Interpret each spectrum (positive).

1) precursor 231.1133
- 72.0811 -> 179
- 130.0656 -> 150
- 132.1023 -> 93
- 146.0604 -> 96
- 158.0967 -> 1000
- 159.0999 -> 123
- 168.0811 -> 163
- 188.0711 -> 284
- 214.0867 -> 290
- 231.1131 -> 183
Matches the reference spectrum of Tetrahydroharman-3-carboxylic acid. Formula C13H14N2O2, ion [M+H]+, structure CC1NC(C(=O)O)Cc2c1[nH]c1ccccc21. Stereochemistry is not determined. Class: Harmala alkaloids. tR 2.1 min.
Annotated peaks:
  231.1131 C13H15N2O2+ (precursor)
  214.0867 C13H12NO2+ (loss of NH3)
  188.0711 C11H10NO2+ (loss of C2H5N)
  168.0811 C12H10N+ (loss of CH5NO2)
  158.0967 C11H12N+ (loss of C2H3NO2)
  146.0604 C9H8NO+ (loss of C4H7NO)
  130.0656 C9H8N+ indolylmethyl (quinolinium)

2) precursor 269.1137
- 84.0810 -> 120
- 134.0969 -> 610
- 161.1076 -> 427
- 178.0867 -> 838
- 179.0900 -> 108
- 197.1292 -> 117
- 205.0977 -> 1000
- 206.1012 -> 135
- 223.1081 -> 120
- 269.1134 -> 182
C12H17N2O5+; most likely C12H16N2O5 as [M+H]+. No structure assigned. Likely class: Carboxylic acids and derivatives. (p = 0.99). tR 2.1 min.
Structure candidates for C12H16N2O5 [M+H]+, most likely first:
  NC(CCCCn1c(C=O)ccc1C(=O)O)C(=O)O (in silico) 18%
  something else 82%
Annotated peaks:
  269.1134 C12H17N2O5+ (precursor)
  223.1081 C11H15N2O3+ (loss of CH2O2)
  205.0977 C11H13N2O2+ (loss of CH2O2 + H2O)
  197.1292 C10H17N2O2+ (loss of C2O3)
  178.0867 C10H12NO2+ (loss of C2H5NO3)
  161.1076 C10H13N2+ (loss of C2H4O5)
  134.0969 C9H12N+ (loss of C3H5NO5)
  84.0810 C5H10N+ (loss of C7H7NO5)

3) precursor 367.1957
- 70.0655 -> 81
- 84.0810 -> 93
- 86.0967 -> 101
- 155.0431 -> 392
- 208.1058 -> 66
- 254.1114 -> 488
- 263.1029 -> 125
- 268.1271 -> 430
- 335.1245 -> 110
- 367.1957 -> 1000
C15H28N4NaO5+; most likely C15H28N4O5 as [M+Na]+. No structure assigned. (p = 0.96). tR 2.1 min.
Annotated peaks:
  367.1957 C15H28N4NaO5+ (precursor)
  268.1271 C10H19N3NaO4+ (loss of C5H9NO)
  254.1114 C9H17N3NaO4+ (loss of C6H11NO)
  208.1058 C8H15N3NaO2+ (loss of C7H13NO3)
  155.0431 C4H8N2NaO3+
  86.0967 C5H12N+
  84.0810 C5H10N+
  70.0655 C4H8N+

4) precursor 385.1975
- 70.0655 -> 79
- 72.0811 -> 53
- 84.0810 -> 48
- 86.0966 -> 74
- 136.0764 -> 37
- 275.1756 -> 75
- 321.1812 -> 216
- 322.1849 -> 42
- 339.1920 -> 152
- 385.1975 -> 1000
Best formula C18H28N2O7 as [M+H]+; not identified further. tR 2.1 min.
Annotated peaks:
  385.1975 C18H29N2O7+ (precursor)
  339.1920 C17H27N2O5+ (loss of CH2O2)
  321.1812 C17H25N2O4+ (loss of CH2O2 + H2O)
  275.1756 C16H23N2O2+ (loss of C2H6O5)
  136.0764 C8H10NO+
  86.0966 C5H12N+
  84.0810 C5H10N+
  72.0811 C4H10N+
  70.0655 C4H8N+

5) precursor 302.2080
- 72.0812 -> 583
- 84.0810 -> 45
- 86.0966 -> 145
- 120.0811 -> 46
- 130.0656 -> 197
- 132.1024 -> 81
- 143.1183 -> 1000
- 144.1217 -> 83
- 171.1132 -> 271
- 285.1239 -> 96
C14H28N3O4+; most likely C14H27N3O4 as [M+H]+. No structure assigned. (p = 0.98). tR 2.1 min.
Structure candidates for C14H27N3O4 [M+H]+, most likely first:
  Ala-Val-Ile, CCC(C)C(NC(=O)C(NC(=O)C(C)N)C(C)C)C(=O)O 17%
  Ala-Val-Leu, CC(C)CC(NC(=O)C(NC(=O)C(C)N)C(C)C)C(=O)O 12%
  something else 71%
Annotated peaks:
  171.1132 C8H15N2O2+ (loss of C6H13NO2)
  143.1183 C7H15N2O+ (loss of C7H13NO3)
  132.1024 C6H14NO2+ (loss of C8H14N2O2)
  130.0656 C9H8N+ (loss of C5H20N2O4)
  120.0811 C8H10N+ (loss of C6H18N2O4)
  86.0966 C5H12N+
  84.0810 C5H10N+
  72.0812 C4H10N+

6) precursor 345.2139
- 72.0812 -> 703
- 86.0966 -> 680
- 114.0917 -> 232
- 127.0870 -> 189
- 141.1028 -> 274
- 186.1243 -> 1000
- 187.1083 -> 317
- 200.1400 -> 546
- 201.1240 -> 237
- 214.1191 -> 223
C15H29N4O5+; most likely C15H28N4O5 as [M+H]+. No structure assigned. (p = 0.99). tR 2.2 min.
Annotated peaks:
  214.1191 C9H16N3O3+ (loss of C6H13NO2)
  201.1240 C9H17N2O3+ (loss of C6H12N2O2)
  200.1400 C9H18N3O2+ (loss of C6H11NO3)
  187.1083 C8H15N2O3+ (loss of C7H14N2O2)
  186.1243 C8H16N3O2+ (loss of C7H13NO3)
  141.1028 C7H13N2O+
  127.0870 C6H11N2O+
  114.0917 C6H12NO+
  86.0966 C5H12N+
  72.0812 C4H10N+

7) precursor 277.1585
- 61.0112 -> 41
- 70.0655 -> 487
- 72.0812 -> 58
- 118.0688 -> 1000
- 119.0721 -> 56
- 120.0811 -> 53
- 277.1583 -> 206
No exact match. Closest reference: Met-Leu, CSCCC(N)C(=O)NC(CC(C)C)C(=O)O ([M+H]+ 263.1424), shifted by +14.0157 (+CH2). That gives C12H24N2O3S ([M+H]+). Most simply one more CH2 (methylated form or homolog), position undetermined. The scaffold is a hypothesis. tR 2.2 min.
Annotated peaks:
  277.1583 C12H25N2O3S+ (precursor)
  120.0811 C8H10N+ (loss of C4H15NO3S)
  118.0688 C5H12NS+ (loss of C7H13NO3)
  70.0655 C4H8N+
  61.0112 C2H5S+

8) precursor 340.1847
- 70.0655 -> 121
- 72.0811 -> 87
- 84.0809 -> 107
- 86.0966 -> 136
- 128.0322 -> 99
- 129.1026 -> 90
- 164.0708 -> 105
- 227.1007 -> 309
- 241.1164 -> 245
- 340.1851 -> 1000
C14H27N3NaO5+; most likely C14H27N3O5 as [M+Na]+. No structure assigned. (p = 0.93). tR 2.2 min.
Annotated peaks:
  340.1851 C14H27N3NaO5+ (precursor)
  241.1164 C9H18N2NaO4+ (loss of C5H9NO)
  227.1007 C8H16N2NaO4+ (loss of C6H11NO)
  164.0708 C9H10NO2+ (loss of C5H17N2NaO3)
  129.1026 C6H13N2O+
  128.0322 C3H7NNaO3+
  86.0966 C5H12N+
  84.0809 C5H10N+
  72.0811 C4H10N+
  70.0655 C4H8N+

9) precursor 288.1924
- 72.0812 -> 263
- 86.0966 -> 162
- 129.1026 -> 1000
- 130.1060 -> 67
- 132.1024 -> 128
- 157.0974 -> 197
C13H26N3O4+; most likely C13H25N3O4 as [M+H]+. No structure assigned. Likely class: Carboxylic acids and derivatives. (p = 1.00). tR 2.2 min.
Structure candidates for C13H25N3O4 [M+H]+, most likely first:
  Gly-Val-Leu, CC(C)CC(NC(=O)C(NC(=O)CN)C(C)C)C(=O)O 32%
  Gly-Val-Ile, CCC(C)C(NC(=O)C(NC(=O)CN)C(C)C)C(=O)O 7%
  something else 61%
Annotated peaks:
  157.0974 C7H13N2O2+ (loss of C6H13NO2)
  132.1024 C6H14NO2+ (loss of C7H12N2O2)
  129.1026 C6H13N2O+ (loss of C7H13NO3)
  86.0966 C5H12N+
  72.0812 C4H10N+

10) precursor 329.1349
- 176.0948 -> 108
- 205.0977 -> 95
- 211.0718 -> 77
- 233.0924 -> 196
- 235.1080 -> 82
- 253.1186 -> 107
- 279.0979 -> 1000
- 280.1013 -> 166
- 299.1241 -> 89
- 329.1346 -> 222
C14H21N2O7+; most likely C14H20N2O7 as [M+H]+. No structure assigned. (p = 0.96). tR 2.2 min.
Structure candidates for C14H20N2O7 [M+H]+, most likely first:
  CC=C(NC1=C(OC)C(=NCC(=O)O)CC(O)(CO)C1)C(=O)O 21%
  COC1=C(NC(C(=O)O)C(C)O)C=C(CO)CC1=NCC(=O)O (in silico) 7%
  something else 72%
Annotated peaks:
  329.1346 C14H21N2O7+ (precursor)
  299.1241 C13H19N2O6+ (loss of CH2O)
  279.0979 C13H15N2O5+ (loss of CH6O2)
  253.1186 C12H17N2O4+ (loss of C2H4O3)
  235.1080 C12H15N2O3+ (loss of C2H6O4)
  233.0924 C12H13N2O3+ (loss of C2H8O4)
  211.0718 C9H11N2O4+ (loss of C5H10O3)
  205.0977 C11H13N2O2+ (loss of C3H8O5)
  176.0948 C10H12N2O+•

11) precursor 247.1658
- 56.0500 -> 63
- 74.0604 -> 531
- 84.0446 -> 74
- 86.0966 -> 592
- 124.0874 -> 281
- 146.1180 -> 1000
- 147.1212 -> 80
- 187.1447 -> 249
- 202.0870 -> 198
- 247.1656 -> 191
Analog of Thr-Ile (CCC(C)C(NC(=O)C(N)C(C)O)C(=O)O); mass difference +14.0157, +CH2. That gives C11H22N2O4 ([M+H]+). The formula is firmer than the structure. tR 2.2 min.
Annotated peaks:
  247.1656 C11H23N2O4+ (precursor)
  187.1447 C9H19N2O2+ (loss of C2H4O2)
  146.1180 C7H16NO2+ (loss of C4H7NO2)
  86.0966 C5H12N+ (loss of C6H11NO4)
  84.0446 C4H6NO+ (loss of C7H17NO3)
  74.0604 C3H8NO+ (loss of C8H15NO3)
  56.0500 C3H6N+ (loss of C8H17NO4)

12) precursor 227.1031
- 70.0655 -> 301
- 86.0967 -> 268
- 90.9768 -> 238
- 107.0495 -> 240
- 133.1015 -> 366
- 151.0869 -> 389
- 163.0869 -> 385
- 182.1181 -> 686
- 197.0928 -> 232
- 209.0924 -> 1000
C10H15N2O4+; most likely C10H14N2O4 as [M+H]+. No structure assigned. (p = 0.92). tR 2.2 min.
Structure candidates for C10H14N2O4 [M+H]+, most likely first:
  Cyclo(Pro-Glu), O=C(O)CCC1NC(=O)C2CCCN2C1=O 21%
  O=C(O)CCC1=NCC(CCC(=O)O)=NC1 14%
  Pelopurin B, O=C1N2CCCC2(O)C(=O)N2CCCC12O 5%
  O=C(O)Cc1nc(CCO)cnc1CCO (in silico) 3%
  something else 57%
Annotated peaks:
  209.0924 C10H13N2O3+ (loss of H2O)
  197.0928 C9H13N2O3+ (loss of CH2O)
  163.0869 C9H11N2O+ (loss of CH2O2 + H2O)
  151.0869 C8H11N2O+ (loss of C2H4O3)
  107.0495 C7H7O+ (loss of C3H8N2O3)
  86.0967 C5H12N+ (loss of C5H3NO4)
  70.0655 C4H8N+ (loss of C6H7NO4)

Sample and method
Species: Homo sapiens
Instrument: Q Exactive
Sample: method: Q Exactive, C18 reverse phase, positive mode; extract: methanol-water (1:1); treatment: omnivore diet; material: feces; material form: aqueous
Study: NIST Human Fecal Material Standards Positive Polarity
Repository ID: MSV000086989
